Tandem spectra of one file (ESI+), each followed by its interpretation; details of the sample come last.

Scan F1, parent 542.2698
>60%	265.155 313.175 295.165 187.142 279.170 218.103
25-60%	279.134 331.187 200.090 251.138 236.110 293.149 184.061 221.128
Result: Ion C25H40N3O10+, likely [M+H]+ of C25H39N3O10; structure open. Likely class: Carboxylic acids and derivatives. Retention 3.4 min.
Assigned peaks: 331.187 C15H27N2O6+; 313.175 C15H25N2O5+; 295.165 C15H23N2O4+; 293.149 C15H21N2O4+; 279.170 C15H23N2O3+; 279.134 C14H19N2O4+; 265.155 C14H21N2O3+; 251.138 C13H19N2O3+; 221.128 C12H17N2O2+; 218.103 C9H16NO5+; 184.061 C8H10NO4+
Ranked candidates for C25H39N3O10 [M+H]+: CC(C)CC(NC(=O)C(NCC(=O)C(O)C(O)C(O)CO)C(C)O)C(=O)NC(Cc1ccccc1)C(=O)O (in silico), p=0.18; CCC(C)C(NC(=O)C(NCC(=O)C(O)C(O)C(O)CO)C(C)O)C(=O)NC(Cc1ccccc1)C(=O)O (in silico), p=0.03; none of these, p=0.79

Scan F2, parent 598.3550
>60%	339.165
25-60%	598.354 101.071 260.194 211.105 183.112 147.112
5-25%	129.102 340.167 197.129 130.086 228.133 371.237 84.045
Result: Ion C27H48N7O8+, likely [M+H]+ of C27H47N7O8; structure open. Likely class: Polypeptides. Retention 3.1 min.
Assigned peaks: 598.354 C27H48N7O8+ (precursor); 371.237 C15H35N2O8+; 339.165 C15H23N4O5+; 228.133 C10H18N3O3+; 197.129 C10H17N2O2+; 183.112 C9H15N2O2+; 147.112 C6H15N2O2+; 130.086 C6H12NO2+; 129.102 C6H13N2O+; 101.071 C4H9N2O+; 84.045 C4H6NO+
Ranked candidates for C27H47N7O8 [M+H]+: CC(C)CC(NC(=O)C(CCC(N)=O)NC(=O)C(NC(=O)C1CCC(=O)N1)C(C)C)C(=O)NC(CCCCN)C(=O)O (in silico), p=0.08; CCC(C)C(NC(=O)C(CCC(N)=O)NC(=O)C(NC(=O)C1CCC(=O)N1)C(C)C)C(=O)NC(CCCCN)C(=O)O (in silico), p=0.05; none of these, p=0.87

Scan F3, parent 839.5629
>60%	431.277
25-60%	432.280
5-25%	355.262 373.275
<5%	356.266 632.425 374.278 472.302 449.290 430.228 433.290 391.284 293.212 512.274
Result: Composition C48H80NaO10+; not identified further. Likely class: Steroids and steroid derivatives. Retention 5.0 min.
Assigned peaks: 373.275 C24H37O3+

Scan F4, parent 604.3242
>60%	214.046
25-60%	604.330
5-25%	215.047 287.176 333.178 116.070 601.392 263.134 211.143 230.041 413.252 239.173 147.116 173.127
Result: Ion C34H47NNaO7+, likely [M+Na]+ of C34H47NO7; structure open. This ion alone may not settle the call. Retention 5.9 min.
Assigned peaks: 604.330 C34H47NNaO7+ (precursor); 230.041 C10H9NNaO4+; 147.116 C11H15+; 116.070 C5H10NO2+

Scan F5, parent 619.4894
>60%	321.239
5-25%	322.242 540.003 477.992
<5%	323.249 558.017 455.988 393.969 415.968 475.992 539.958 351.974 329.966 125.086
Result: Composition C36H68NaO6+; not identified further. Retention 7.6 min.
Assigned peaks: 321.239 C18H34NaO3+

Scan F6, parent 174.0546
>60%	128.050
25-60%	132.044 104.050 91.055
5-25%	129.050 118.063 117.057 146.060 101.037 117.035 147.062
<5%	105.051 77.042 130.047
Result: Composition C10H8NO2+; not identified further. Likely class: Indoles and derivatives. Retention 3.2 min.
Assigned peaks: 146.060 C9H8NO+ (loss of CO); 132.044 C8H6NO+ (loss of C2H2O); 128.050 C9H6N+ (loss of CH2O2); 117.057 C8H7N+•; 104.050 C7H6N+ (loss of C3H2O2); 91.055 C7H7+ (loss of C3HNO2)
Ranked candidates for C10H9NO3 [M+H-H2O]+: (2-oxo-2,3-dihydro-1H-indol-3-yl)acetic acid, O=C(O)CC1C(O)=Nc2ccccc21, p=0.30; none of these, p=0.70

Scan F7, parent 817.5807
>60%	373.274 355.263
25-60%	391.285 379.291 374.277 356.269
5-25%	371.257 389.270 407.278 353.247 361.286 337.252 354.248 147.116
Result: Composition C48H81O10+; not identified further. Likely class: Steroids and steroid derivatives. Retention 5.3 min.
Assigned peaks: 407.278 C24H39O5+; 391.285 C24H39O4+; 389.270 C24H37O4+; 373.274 C24H37O3+; 371.257 C24H35O3+; 361.286 C27H37+; 356.269 C24H36O2+•; 355.263 C24H35O2+; 353.247 C24H33O2+; 337.252 C24H33O+; 147.116 C11H15+

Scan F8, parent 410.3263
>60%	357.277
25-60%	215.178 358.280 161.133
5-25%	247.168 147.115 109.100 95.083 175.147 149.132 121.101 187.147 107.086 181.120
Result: [M+NH4]+ of C24H40O4. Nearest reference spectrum Deoxycholic acid, CC12CCC(O)CC1CCC1C2CC(O)C2(C)C(C(C)CCC(=O)O)CCC12; the fit is partial, so an isomer is as likely. Could also be ChenoDeoxyCholic acid (CC(CCC(=O)O)C1CCC2C3C(O)CC4CC(O)CCC4(C)C3CCC12C). Compound class: Lipids and lipid-like molecules > Steroids and steroid derivatives. Retention 6.2 min.
Assigned peaks: 357.277 C24H37O2+ (loss of 2 H2O + NH3); 215.178 C16H23+; 187.147 C14H19+; 175.147 C13H19+; 161.133 C12H17+; 149.132 C11H17+; 121.101 C9H13+; 107.086 C8H11+

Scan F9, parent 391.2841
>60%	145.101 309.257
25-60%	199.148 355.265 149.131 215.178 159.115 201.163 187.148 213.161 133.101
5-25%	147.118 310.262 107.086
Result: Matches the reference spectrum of 12-Ketolithocholic acid. Formula C24H38O4, ion [M+H]+, structure CC(CCC(=O)O)C1CCC2C3CCC4CC(O)CCC4(C)C3CC(=O)C12C. Retention 5.8 min.
Assigned peaks: 355.265 C24H35O2+ (loss of 2 H2O); 309.257 C23H33+ (loss of CH6O4); 215.178 C16H23+; 201.163 C15H21+; 199.148 C15H19+; 187.148 C14H19+; 149.131 C11H17+; 145.101 C11H13+; 133.101 C10H13+; 107.086 C8H11+

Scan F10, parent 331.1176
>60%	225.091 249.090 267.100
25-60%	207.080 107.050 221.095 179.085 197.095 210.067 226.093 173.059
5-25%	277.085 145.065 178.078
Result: Ion C18H19O6+, likely [M+H]+ of C18H18O6; structure open. Retention 4.1 min.
Assigned peaks: 277.085 C18H13O3+ (loss of 3 H2O); 267.100 C17H15O3+ (loss of CH2O2 + H2O); 249.090 C17H13O2+ (loss of CH6O4); 225.091 C15H13O2+; 221.095 C16H13O+; 210.067 C14H10O2+•; 207.080 C15H11O+; 197.095 C14H13O+; 179.085 C14H11+; 178.078 C14H10+•; 173.059 C11H9O2+; 145.065 C10H9O+; 107.050 C7H7O+

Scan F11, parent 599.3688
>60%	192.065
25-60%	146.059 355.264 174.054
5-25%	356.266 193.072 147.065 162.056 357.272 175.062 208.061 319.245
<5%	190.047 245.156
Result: Ion C34H51N2O7+, likely [M+NH4]+ of C34H47NO7; structure open. Likely class: Steroids and steroid derivatives. Retention 6.3 min.
Assigned peaks: 355.264 C24H35O2+; 208.061 C10H10NO4+; 192.065 C10H10NO3+; 174.054 C10H8NO2+; 162.056 C9H8NO2+; 147.065 C6H11O4+
Ranked candidates for C34H47NO7 [M+NH4]+: CC(CCC(=O)O)C1CCC2C3C(O)CC4CC(OC(=O)CC5C(=O)Nc6ccccc65)CCC4(C)C3CC(O)C12C (in silico), p=0.15; none of these, p=0.85

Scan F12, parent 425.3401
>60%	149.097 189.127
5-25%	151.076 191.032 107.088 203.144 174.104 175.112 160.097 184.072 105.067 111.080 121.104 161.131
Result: Composition C29H45O2+; not identified further. Retention 6.7 min.
Assigned peaks: 189.127 C13H17O+; 175.112 C12H15O+; 174.104 C12H14O+•; 151.076 C9H11O2+; 149.097 C10H13O+; 111.080 C7H11O+

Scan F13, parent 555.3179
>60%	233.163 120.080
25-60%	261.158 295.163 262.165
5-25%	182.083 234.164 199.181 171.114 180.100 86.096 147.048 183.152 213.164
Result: Ion C30H43N4O6+, likely [M+H]+ of C30H42N4O6; structure open. Retention 4.3 min.
Assigned peaks: 295.163 C15H23N2O4+; 262.165 C12H24NO5+; 261.158 C15H21N2O2+; 213.164 C16H21+; 199.181 C11H23N2O+; 182.083 C12H10N2+•; 120.080 C8H10N+; 86.096 C5H12N+
Ranked candidates for C30H42N4O6 [M+H]+: CC(C)CC(NC(=O)C(N)Cc1ccccc1)C(=O)NC(CC(C)C)C(=O)NC(Cc1ccc(O)cc1)C(=O)O (in silico), p=0.07; CCC(C)C(NC(=O)C(N)Cc1ccccc1)C(=O)NC(CC(C)C)C(=O)NC(Cc1ccc(O)cc1)C(=O)O (in silico), p=0.04; none of these, p=0.89

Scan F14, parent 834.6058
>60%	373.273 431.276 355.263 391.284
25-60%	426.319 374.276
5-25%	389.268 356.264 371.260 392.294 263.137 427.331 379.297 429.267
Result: Composition C48H84NO10+; not identified further. Retention 5.2 min.
Assigned peaks: 431.276 C26H39O5+; 429.267 C19H41O10+; 426.319 C24H44NO5+; 392.294 C27H38NO+; 391.284 C24H39O4+; 389.268 C24H37O4+; 379.297 C27H39O+; 373.273 C24H37O3+; 355.263 C24H35O2+

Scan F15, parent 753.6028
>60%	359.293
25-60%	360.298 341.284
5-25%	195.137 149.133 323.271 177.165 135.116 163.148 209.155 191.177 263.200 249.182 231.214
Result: Composition C48H81O6+; not identified further. Likely class: Steroids and steroid derivatives. Retention 7.1 min.
Assigned peaks: 359.293 C24H39O2+; 341.284 C24H37O+; 323.271 C24H35+; 263.200 C17H27O2+; 195.137 C12H19O2+; 163.148 C12H19+; 149.133 C11H17+; 135.116 C10H15+

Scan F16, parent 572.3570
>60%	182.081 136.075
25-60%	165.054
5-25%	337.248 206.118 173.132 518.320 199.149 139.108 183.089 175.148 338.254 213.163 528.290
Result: Ion C33H50NO7+, likely [M+H]+ of C33H49NO7; structure open. Retention 4.8 min.
Assigned peaks: 518.320 C30H46O7+•; 338.254 C16H36NO6+; 213.163 C16H21+; 206.118 C12H16NO2+; 183.089 C9H13NO3+•; 182.081 C9H12NO3+; 175.148 C13H19+; 173.132 C13H17+; 165.054 C9H9O3+; 136.075 C8H10NO+
Ranked candidates for C33H49NO7 [M+H]+: Tyr-CA, CC(CCC(=O)NC(Cc1ccc(O)cc1)C(=O)O)C1CCC2C3C(O)CC4CC(O)CCC4(C)C3CC(O)C12C, p=0.17; Tyr-aMCA, CC(CCC(=O)NC(Cc1ccc(O)cc1)C(=O)O)C1CCC2C3C(O)C(O)C4CC(O)CCC4(C)C3CCC12C (in silico), p=0.05; none of these, p=0.78

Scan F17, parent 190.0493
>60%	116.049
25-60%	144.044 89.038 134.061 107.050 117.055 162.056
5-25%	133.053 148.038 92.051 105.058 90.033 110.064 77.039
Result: Composition C10H8NO3+; not identified further. Retention 2.8 min.
Assigned peaks: 162.056 C9H8NO2+ (loss of CO); 148.038 C8H6NO2+ (loss of C2H2O); 144.044 C9H6NO+ (loss of CH2O2); 134.061 C8H8NO+ (loss of C2O2); 133.053 C8H7NO+•; 116.049 C8H6N+ (loss of C2H2O3); 107.050 C7H7O+ (loss of C3HNO2); 90.033 C6H4N+; 89.038 C7H5+; 77.039 C6H5+

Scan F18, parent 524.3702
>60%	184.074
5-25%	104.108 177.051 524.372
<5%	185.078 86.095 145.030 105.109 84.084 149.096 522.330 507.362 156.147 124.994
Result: Fragments are those of a lysophosphatidylcholine. Mass fits LPC 18:0, C26H54NO7P, as [M+H]+. Retention 7.4 min.
Assigned peaks: 524.372 C26H55NO7P+ (precursor); 184.074 C5H15NO4P+

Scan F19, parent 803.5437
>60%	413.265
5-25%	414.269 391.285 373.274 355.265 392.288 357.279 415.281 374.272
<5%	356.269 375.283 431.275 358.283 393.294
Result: Composition C48H76NaO8+; not identified further. Likely class: Steroids and steroid derivatives. Retention 5.9 min.
Assigned peaks: 413.265 C24H38NaO4+; 391.285 C24H39O4+; 373.274 C24H37O3+; 357.279 C24H37O2+

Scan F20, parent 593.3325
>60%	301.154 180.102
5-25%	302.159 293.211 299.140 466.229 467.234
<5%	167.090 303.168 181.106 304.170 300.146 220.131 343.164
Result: Ion C33H45N4O6+, likely [M+H]+ of C33H44N4O6; structure open. Retention 7.1 min.
Assigned peaks: 467.234 C30H31N2O3+; 303.168 C17H23N2O3+; 301.154 C17H21N2O3+; 299.140 C17H19N2O3+; 293.211 C18H29O3+; 180.102 C10H14NO2+
Ranked candidates for C33H44N4O6 [M+H]+: Urobilinogen, CCC1=C(C)C(Cc2[nH]c(Cc3[nH]c(CC4NC(=O)C(C)=C4CC)c(C)c3CCC(=O)O)c(CCC(=O)O)c2C)NC1=O, p=0.45; none of these, p=0.55

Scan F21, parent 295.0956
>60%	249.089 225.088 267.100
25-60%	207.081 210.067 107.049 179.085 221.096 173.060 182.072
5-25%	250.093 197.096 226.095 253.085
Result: Composition C18H15O4+; not identified further. Retention 4.1 min.
Assigned peaks: 267.100 C17H15O3+ (loss of CO); 253.085 C16H13O3+ (loss of C2H2O); 249.089 C17H13O2+ (loss of CH2O2); 221.096 C16H13O+ (loss of C2H2O3); 210.067 C14H10O2+•; 197.096 C14H13O+ (loss of C4H2O3); 182.072 C13H10O+•; 179.085 C14H11+; 173.060 C11H9O2+; 107.049 C7H7O+

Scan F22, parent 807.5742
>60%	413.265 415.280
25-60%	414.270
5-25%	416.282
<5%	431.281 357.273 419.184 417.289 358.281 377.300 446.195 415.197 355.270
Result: Composition C48H80NaO8+; not identified further. Likely class: Steroids and steroid derivatives. Retention 5.9 min.
Assigned peaks: 415.280 C24H40NaO4+

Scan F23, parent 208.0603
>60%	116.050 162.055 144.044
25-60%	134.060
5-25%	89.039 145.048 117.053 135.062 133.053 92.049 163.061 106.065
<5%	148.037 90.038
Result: Composition C10H10NO4+; not identified further. Likely class: Indoles and derivatives. Retention 2.8 min.
Assigned peaks: 162.055 C9H8NO2+ (loss of CH2O2); 144.044 C9H6NO+ (loss of CH2O2 + H2O); 134.060 C8H8NO+ (loss of C2H2O3); 116.050 C8H6N+ (loss of C2H4O4); 106.065 C7H8N+; 92.049 C6H6N+; 89.039 C7H5+

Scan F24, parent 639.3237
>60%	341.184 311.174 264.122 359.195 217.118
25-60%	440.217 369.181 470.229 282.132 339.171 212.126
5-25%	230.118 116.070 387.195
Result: Ion C30H47N4O11+, likely [M+H]+ of C30H46N4O11; structure open. Retention 3.4 min.
Assigned peaks: 470.229 C27H34O7+•; 387.195 C14H31N2O10+; 369.181 C21H25N2O4+; 359.195 C20H27N2O4+; 341.184 C20H25N2O3+; 339.171 C20H23N2O3+; 311.174 C19H23N2O2+; 282.132 C14H20NO5+; 264.122 C14H18NO4+; 230.118 C14H16NO2+; 217.118 C9H17N2O4+; 212.126 C9H16N4O2+•; 116.070 C5H10NO2+
Ranked candidates for C30H46N4O11 [M+H]+: CC(C)CC(NC(=O)C(Cc1ccccc1)NCC(=O)C(O)C(O)C(O)CO)C(=O)NC(C(=O)N1CCCC1C(=O)O)C(C)O (in silico), p=0.15; none of these, p=0.85

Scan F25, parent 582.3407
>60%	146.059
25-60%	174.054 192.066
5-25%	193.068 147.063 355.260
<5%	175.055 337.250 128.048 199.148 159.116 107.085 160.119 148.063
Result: Ion C34H48NO7+, likely [M+H]+ of C34H47NO7; structure open. Likely class: Steroids and steroid derivatives. Retention 5.9 min.
Assigned peaks: 192.066 C10H10NO3+; 174.054 C10H8NO2+; 146.059 C9H8NO+
Ranked candidates for C34H47NO7 [M+H]+: CC(CCC(=O)O)C1CCC2C3C(O)CC4CC(OC(=O)CC5C(=O)Nc6ccccc65)CCC4(C)C3CC(O)C12C (in silico), p=0.17; none of these, p=0.83

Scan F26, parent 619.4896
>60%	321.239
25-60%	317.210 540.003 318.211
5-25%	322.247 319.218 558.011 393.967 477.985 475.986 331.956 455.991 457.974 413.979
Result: Composition C36H68NaO6+; not identified further. Retention 6.9 min.
Assigned peaks: 321.239 C18H34NaO3+

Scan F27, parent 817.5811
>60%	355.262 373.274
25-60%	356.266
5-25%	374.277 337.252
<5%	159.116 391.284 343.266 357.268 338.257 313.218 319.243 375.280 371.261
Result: Composition C48H81O10+; not identified further. Retention 5.0 min.
Assigned peaks: 391.284 C24H39O4+; 373.274 C24H37O3+; 355.262 C24H35O2+; 337.252 C24H33O+; 159.116 C12H15+

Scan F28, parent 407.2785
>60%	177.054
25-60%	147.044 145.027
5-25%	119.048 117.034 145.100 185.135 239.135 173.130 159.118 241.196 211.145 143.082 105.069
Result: Composition C24H39O5+; not identified further. Retention 4.3 min.
Assigned peaks: 241.196 C18H25+; 177.054 C10H9O3+; 147.044 C9H7O2+; 145.100 C11H13+; 119.048 C8H7O+; 117.034 C8H5O+

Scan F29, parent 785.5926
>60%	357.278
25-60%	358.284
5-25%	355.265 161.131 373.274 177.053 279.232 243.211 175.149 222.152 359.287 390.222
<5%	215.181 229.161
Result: Composition C48H81O8+; not identified further. Retention 5.5 min.
Assigned peaks: 373.274 C24H37O3+; 357.278 C24H37O2+; 279.232 C18H31O2+; 243.211 C18H27+; 177.053 C10H9O3+; 175.149 C13H19+

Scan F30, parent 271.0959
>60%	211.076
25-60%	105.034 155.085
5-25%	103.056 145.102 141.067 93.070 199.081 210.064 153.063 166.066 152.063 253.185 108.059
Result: Composition C16H15O4+; not identified further. Retention 4.5 min.
Assigned peaks: 211.076 C14H11O2+ (loss of C2H4O2); 155.085 C12H11+; 105.034 C7H5O+; 93.070 C7H9+

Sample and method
Sample origin: Mus musculus
Acquired on: maXis
Preparation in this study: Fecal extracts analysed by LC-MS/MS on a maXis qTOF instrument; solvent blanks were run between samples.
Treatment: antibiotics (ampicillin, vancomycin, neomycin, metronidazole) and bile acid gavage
Time: before antibiotics
Method: maXis qTOF, LC-MS/MS
Material: feces
Title: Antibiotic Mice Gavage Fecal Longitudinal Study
